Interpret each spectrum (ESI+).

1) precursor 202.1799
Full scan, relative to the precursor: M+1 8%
202.1801 911 C11H24NO2+ (precursor)
122.0514 88
102.0913 999 C5H12NO+
85.0649 178 C5H9O+
84.0810 89 C5H10N+ tetrahydropyridinium (piperidine type)
62.0599 546 C2H8NO+
57.0701 148 C4H9+
49.0705 91
Interpretation: Level 2: 4-Hydroxy-1-(2-hydroxyethyl)-2,2,6,6-tetramethylpiperidine | C11H23NO2 | [M+H]+ | CC1(C)CC(O)CC(C)(C)N1CCO. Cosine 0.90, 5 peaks. Elutes at 167 s. Collision energy 50.

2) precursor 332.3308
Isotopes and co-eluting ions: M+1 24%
332.3310 632 C23H42N+ (precursor)
240.2687 234 C16H34N+ (loss of C7H8)
91.0542 999 C7H7+
58.0651 382 C3H8N+
Interpretation: Benzyl-dimethyl-tetradecylammonium, CCCCCCCCCCCCCC[N+](C)(C)Cc1ccccc1 or a close isomer (C23H42N, [M]+). Class: Benzene and substituted derivatives. (p = 0.97). Elutes at 166 s. Collision energy 50.
Candidates for C23H42N [M]+, with the chance of each: Benzyl-dimethyl-tetradecylammonium, CCCCCCCCCCCCCC[N+](C)(C)Cc1ccccc1, p=0.97 | other, p=0.03

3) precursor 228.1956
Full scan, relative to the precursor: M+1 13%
95.0858 999 C7H11+
81.0699 794 C6H9+
67.0545 358 C5H7+
60.0809 681 C3H10N+
55.0542 543 C4H7+
Interpretation: Composition C13H26NO2+; not identified further. (p = 0.99). Elutes at 165 s. Collision energy 50.

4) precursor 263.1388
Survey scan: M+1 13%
263.1400 497 C14H19N2O3+ (precursor)
216.7571 146
204.0646 999 C11H10NO3+ (loss of C3H9N)
176.0711 845 C10H10NO2+ (loss of C4H9NO)
158.0599 690 C10H8NO+
132.0447 712 C8H6NO+
130.0656 901 C9H8N+
60.0807 981 C3H10N+
Interpretation: Composition C14H19N2O3+; not identified further. (p = 1.00). Elutes at 170 s. Collision energy 50.
Candidates for C14H18N2O3 [M]+, with the chance of each: C[N+](C)(C)C(Cc1c[nH]c2ccc(O)cc12)C(=O)[O-], p=0.30 | other, p=0.70

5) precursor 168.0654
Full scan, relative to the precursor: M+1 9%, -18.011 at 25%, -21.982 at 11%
168.0676 283
150.0547 999 C8H8NO2+ (loss of H2O)
122.0601 186 C7H8NO+ (loss of CH2O2)
116.8426 88
94.0652 278 C6H8N+ (loss of C2H2O3)
86.9815 83
Interpretation: C8H10NO3+; most likely C8H9NO3 as [M+H]+. No structure assigned. Class: Pyridines and derivatives. (p = 0.99). Elutes at 166 s. Collision energy 50.
Candidates for C8H9NO3 [M+H]+, with the chance of each: Pyridoxal, Cc1ncc(CO)c(C=O)c1O, p=0.15 | other, p=0.85

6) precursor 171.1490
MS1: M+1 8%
171.1499 396 C9H19N2O+ (precursor)
89.0711 711 C3H9N2O+ (loss of C6H10)
83.0854 260 C6H11+ (piece *C1CCCCC1)
72.0445 929 C3H6NO+ (loss of C6H13N)
55.0540 599 C4H7+
46.0652 999 C2H8N+
Interpretation: Best structure, with high confidence: 3-Cyclohexyl-1,1-dimethylurea, CN(C)C(=O)NC1CCCCC1 (C9H18N2O, [M+H]+). Class: Organic carbonic acids and derivatives. (p = 0.92). Elutes at 167 s. Collision energy 50.
Candidates for C9H18N2O [M+H]+, with the chance of each: 3-Cyclohexyl-1,1-dimethylurea, CN(C)C(=O)NC1CCCCC1, p=0.92 | other, p=0.08

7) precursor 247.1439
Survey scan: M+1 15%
233.0086 80
188.0707 952 C11H10NO2+ (loss of C3H9N)
170.9914 87
146.0599 999 C9H8NO+
144.0813 274 C10H10N+
132.0124 100
118.0648 451 C8H8N+ (piece *c1c[nH]c2ccccc12)
60.0808 647 C3H10N+ protonated trimethylamine
Interpretation: [M+H]+ of Hypaphorine (C14H18N2O2); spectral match. C[N+](C)(C)C(Cc1c[nH]c2ccccc12)C(=O)[O-]. Belongs to Organic acids and derivatives / Carboxylic acids and derivatives. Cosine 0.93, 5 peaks. Elutes at 167 s. Collision energy 50.

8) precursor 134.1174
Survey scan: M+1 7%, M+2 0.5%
134.1175 551 C6H16NO2+ (precursor)
116.1070 37
86.0964 999 C5H12N+ (loss of CH4O2)
Interpretation: Composition C6H16NO2+; not identified further. Class: Organonitrogen compounds. (p = 1.00). Elutes at 166 s. Collision energy 50.

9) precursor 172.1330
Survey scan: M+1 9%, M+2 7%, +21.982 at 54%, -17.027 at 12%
109.1012 664 C8H13+ (loss of CH5NO2)
95.0857 184 C7H11+ (loss of C2H7NO2)
78.9319 187
67.0543 999 C5H7+
Interpretation: Composition C9H18NO2+; not identified further. (p = 1.00). Elutes at 167 s. Collision energy 50.

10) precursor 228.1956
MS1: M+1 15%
119.1577 264
95.0858 743 C7H11+
83.0853 295 C6H11+
81.0699 654 C6H9+
67.0544 999 C5H7+
60.0810 367 C3H10N+
57.0699 290 C4H9+
56.9809 319
54.0624 274
Interpretation: Composition C13H26NO2+; not identified further. (p = 1.00). Elutes at 169 s. Collision energy 50.

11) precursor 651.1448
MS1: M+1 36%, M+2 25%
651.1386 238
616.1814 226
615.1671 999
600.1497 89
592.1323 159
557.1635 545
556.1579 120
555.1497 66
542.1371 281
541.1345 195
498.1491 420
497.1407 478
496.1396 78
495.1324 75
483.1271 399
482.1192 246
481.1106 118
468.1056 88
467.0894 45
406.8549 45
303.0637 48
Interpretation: Unknown. Elutes at 166 s. Collision energy 50.

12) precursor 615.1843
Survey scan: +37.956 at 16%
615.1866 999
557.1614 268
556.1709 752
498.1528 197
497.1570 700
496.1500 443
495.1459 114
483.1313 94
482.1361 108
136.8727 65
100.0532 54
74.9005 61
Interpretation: Unknown. Elutes at 163 s. Collision energy 50.

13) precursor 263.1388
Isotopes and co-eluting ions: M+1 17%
204.0661 618 C11H10NO3+ (loss of C3H9N)
176.0714 265 C10H10NO2+ (loss of C4H9NO)
169.8565 186
158.0599 747 C10H8NO+
132.0449 565 C8H6NO+
130.0648 999 C9H8N+
85.1011 256 C6H13+
60.0809 707 C3H10N+
Interpretation: Composition C14H19N2O3+; not identified further. (p = 1.00). Elutes at 166 s. Collision energy 50.
Candidates for C14H18N2O3 [M]+, with the chance of each: C[N+](C)(C)C(Cc1c[nH]c2ccc(O)cc12)C(=O)[O-], p=0.30 | other, p=0.70

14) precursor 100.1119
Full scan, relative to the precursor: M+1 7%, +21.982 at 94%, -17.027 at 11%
100.1120 999 C6H14N+ (precursor)
83.0857 445 C6H11+ (loss of NH3)
75.0242 150
55.0541 329 C4H7+ (loss of C2H7N)
Interpretation: Composition C6H14N+; not identified further. (p = 1.00). Elutes at 168 s. Collision energy 50.

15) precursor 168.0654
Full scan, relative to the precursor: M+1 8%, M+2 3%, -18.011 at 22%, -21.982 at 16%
168.0672 358 C8H10NO3+ (precursor)
150.0553 999 C8H8NO2+ (loss of H2O)
122.0602 163 C7H8NO+ (loss of CH2O2)
94.0654 170 C6H8N+ (loss of C2H2O3)
86.0093 107
60.0796 138
Interpretation: C8H10NO3+; most likely C8H9NO3 as [M+H]+. No structure assigned. (p = 0.78). Elutes at 170 s. Collision energy 50.
Candidates for C8H9NO3 [M+H]+, with the chance of each: 2-Amino-3-methoxybenzoic acid, COc1cccc(C(=O)O)c1N, p=0.30 | Pyridoxal, Cc1ncc(CO)c(C=O)c1O, p=0.04 | other, p=0.66

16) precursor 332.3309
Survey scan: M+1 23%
332.3311 812 C23H42N+ (precursor)
240.2687 267 C16H34N+ (loss of C7H8)
91.0542 999 C7H7+
58.0651 409 C3H8N+
Interpretation: Composition C23H42N+; not identified further. Class: Benzene and substituted derivatives. (p = 1.00). Elutes at 171 s. Collision energy 50.

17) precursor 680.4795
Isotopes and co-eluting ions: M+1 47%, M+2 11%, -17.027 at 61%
552.0314 753
327.0789 999 C18H16O4P+
262.1479 821
227.0498 726
Interpretation: Composition C42H67NO4P+; not identified further. Another ion of the same compound would help confirm this. (p = 0.93). Elutes at 163 s. Collision energy 50.

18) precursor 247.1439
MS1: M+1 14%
209.2181 23
188.0707 831 C11H10NO2+ (loss of C3H9N)
170.0604 81 C11H8NO+ (loss of C3H11NO)
168.0170 25
156.2053 29
146.0601 999 C9H8NO+
144.0806 221 C10H10N+
143.0735 67
142.0653 43 C10H8N+
139.0525 22
118.8728 22
118.0651 416 C8H8N+ (piece *c1c[nH]c2ccccc12)
62.9931 24
60.0808 653 C3H10N+ protonated trimethylamine
Interpretation: [M+H]+ of Hypaphorine (C14H18N2O2); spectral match. C[N+](C)(C)C(Cc1c[nH]c2ccccc12)C(=O)[O-]. Class: Organic acids and derivatives > Carboxylic acids and derivatives. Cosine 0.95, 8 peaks. Elutes at 171 s. Collision energy 50.

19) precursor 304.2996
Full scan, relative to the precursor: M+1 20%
304.2999 742 C21H38N+ (precursor)
212.2371 238 C14H30N+ (loss of C7H8)
91.0542 999 C7H7+
58.0651 425 C3H8N+
Interpretation: Benzododecinium, CCCCCCCCCCCC[N+](C)(C)Cc1ccccc1 or a close isomer (C21H38N, [M]+). Class: Benzene and substituted derivatives. (p = 0.97). Elutes at 164 s. Collision energy 50.
Candidates for C21H38N [M]+, with the chance of each: Benzododecinium, CCCCCCCCCCCC[N+](C)(C)Cc1ccccc1, p=0.97 | other, p=0.03

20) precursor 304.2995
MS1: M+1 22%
304.2998 549 C21H38N+ (precursor)
212.2374 226 C14H30N+ (loss of C7H8)
91.0542 999 C7H7+
58.0651 379 C3H8N+
Interpretation: Composition C21H38N+; not identified further. Class: Benzene and substituted derivatives. (p = 1.00). Elutes at 168 s. Collision energy 50.

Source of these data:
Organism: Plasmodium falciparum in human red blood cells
Instrument: Thermo Orbitrap Exploris 240
This injection: treatment: vehicle (DMSO); material: red blood cells; time: 8 h; strain: PfD7-GFP; health: infected; chromatography: HILIC; Atlantis Premier BEH Z-HILIC (100 x 2.1mm, 1.7um)
Dataset: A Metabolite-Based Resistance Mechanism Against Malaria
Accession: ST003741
